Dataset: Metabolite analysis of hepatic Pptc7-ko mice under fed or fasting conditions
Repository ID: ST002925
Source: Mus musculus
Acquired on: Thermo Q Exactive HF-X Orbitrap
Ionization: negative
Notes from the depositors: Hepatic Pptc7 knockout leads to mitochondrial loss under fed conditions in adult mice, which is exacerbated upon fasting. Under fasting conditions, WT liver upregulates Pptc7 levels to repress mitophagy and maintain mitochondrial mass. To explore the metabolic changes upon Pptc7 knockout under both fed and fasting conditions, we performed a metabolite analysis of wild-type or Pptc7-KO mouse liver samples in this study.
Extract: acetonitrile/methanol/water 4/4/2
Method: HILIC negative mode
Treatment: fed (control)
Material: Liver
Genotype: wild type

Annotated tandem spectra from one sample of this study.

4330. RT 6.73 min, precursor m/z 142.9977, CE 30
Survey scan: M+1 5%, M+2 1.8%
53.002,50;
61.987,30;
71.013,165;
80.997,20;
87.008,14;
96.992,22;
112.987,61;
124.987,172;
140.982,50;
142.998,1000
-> Composition C5H3O5-; not identified further. Confidence 1.00.

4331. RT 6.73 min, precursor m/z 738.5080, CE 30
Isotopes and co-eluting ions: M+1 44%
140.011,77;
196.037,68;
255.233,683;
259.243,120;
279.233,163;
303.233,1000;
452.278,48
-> Fragments are those of a phosphatidylethanolamine. Mass fits PE 16:0_20:4, C41H74NO8P, as [M-H]-.

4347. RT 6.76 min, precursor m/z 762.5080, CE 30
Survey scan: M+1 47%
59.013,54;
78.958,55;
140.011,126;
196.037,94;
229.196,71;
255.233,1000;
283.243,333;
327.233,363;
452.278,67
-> phosphatidylethanolamine; PE 16:0_22:6; C43H74NO8P; [M-H]-.

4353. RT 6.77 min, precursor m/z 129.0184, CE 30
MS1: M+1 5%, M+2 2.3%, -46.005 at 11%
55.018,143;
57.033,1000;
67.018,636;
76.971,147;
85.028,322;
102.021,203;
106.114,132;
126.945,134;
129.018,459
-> Composition C5H5O4-; not identified further. Confidence 1.00.

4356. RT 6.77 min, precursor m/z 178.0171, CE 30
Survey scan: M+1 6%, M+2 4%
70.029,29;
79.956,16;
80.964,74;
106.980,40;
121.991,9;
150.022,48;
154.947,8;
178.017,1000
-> C5H8NO4S-; most likely C5H9NO4S as [M-H]-. No structure assigned. Likely class: Organic sulfonic acids and derivatives. Confidence 0.98.
Structure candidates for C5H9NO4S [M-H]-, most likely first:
- O=CC=CNCCS(=O)(=O)O (in silico), p=16%
- 2-(prop-2-enoylamino)ethanesulfonic acid, C=CC(=O)NCCS(=O)(=O)O, p=6%
- C=CN(C=O)CCS(=O)(=O)O (in silico), p=4%
- other, p=74%

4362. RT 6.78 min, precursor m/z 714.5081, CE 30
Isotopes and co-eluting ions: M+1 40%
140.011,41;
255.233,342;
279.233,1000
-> Level 3: PE 16:0_18:2 | C39H74NO8P | [M-H]-. Double-bond positions are not determined.

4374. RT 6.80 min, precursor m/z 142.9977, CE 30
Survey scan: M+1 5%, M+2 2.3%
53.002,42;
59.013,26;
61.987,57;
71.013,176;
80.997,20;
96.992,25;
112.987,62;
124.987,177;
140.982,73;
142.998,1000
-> Composition C5H3O5-; not identified further. Confidence 1.00.

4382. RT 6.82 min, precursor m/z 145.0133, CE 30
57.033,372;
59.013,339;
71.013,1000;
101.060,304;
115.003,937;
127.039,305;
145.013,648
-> Composition C5H5O5-; not identified further. Confidence 0.91.

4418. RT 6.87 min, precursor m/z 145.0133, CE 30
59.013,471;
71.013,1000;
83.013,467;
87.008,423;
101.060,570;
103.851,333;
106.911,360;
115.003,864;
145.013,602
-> Composition C5H5O5-; not identified further. Confidence 1.00.

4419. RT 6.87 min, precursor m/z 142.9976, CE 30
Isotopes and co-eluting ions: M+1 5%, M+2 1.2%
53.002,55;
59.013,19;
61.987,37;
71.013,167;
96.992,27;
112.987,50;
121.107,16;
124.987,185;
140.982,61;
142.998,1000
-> Composition C5H3O5-; not identified further. Confidence 1.00.

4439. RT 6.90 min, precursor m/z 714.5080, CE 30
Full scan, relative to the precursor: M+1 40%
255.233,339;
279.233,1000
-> Level 3: PE 16:0_18:2 | C39H74NO8P | [M-H]-.

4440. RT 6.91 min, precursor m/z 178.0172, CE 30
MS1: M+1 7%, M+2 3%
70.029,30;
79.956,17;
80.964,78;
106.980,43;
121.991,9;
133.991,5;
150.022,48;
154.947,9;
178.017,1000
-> C5H8NO4S-; most likely C5H9NO4S as [M-H]-. No structure assigned. Confidence 0.98.
Structure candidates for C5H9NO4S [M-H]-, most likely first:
- O=CC=CNCCS(=O)(=O)O (in silico), p=16%
- 2-(prop-2-enoylamino)ethanesulfonic acid, C=CC(=O)NCCS(=O)(=O)O, p=6%
- C=CN(C=O)CCS(=O)(=O)O (in silico), p=4%
- other, p=74%
